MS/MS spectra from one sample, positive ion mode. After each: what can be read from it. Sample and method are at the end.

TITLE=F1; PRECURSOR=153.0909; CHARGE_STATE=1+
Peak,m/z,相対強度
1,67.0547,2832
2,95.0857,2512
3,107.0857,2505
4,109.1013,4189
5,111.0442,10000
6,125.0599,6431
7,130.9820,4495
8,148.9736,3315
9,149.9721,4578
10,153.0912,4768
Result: Peaks explained: 125.0599 C7H9O2+, 111.0442 C6H7O2+, 109.1013 C8H13+. Ion formula C9H13O2+; adduct and structure open. It comes off at 11 s.

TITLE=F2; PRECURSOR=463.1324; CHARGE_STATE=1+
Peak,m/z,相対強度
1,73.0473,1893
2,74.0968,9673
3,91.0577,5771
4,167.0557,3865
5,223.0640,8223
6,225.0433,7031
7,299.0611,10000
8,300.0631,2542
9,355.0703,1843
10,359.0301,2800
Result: Fragments: 359.0301 C17H9F2N2O3S+, 91.0577 C4H11S+, 74.0968 C4H12N+. Ion formula C23H22F3N2O3S+; adduct and structure open. It comes off at 26 s.

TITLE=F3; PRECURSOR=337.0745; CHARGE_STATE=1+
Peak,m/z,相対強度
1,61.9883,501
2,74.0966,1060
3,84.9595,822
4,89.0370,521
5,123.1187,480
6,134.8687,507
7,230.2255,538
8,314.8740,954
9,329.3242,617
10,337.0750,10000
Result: Unknown. It comes off at 35 s.

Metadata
Acquired on: Q Exactive
Preparation in this study: Thermo Vanquish UHPLC coupled to Q Exactive, data-dependent acquisition, positive ionisation mode.
Method: Q Exactive, Vanquish, DDA, positive mode
Project: cyclic peptide 94NPD2 - positive mode
Repository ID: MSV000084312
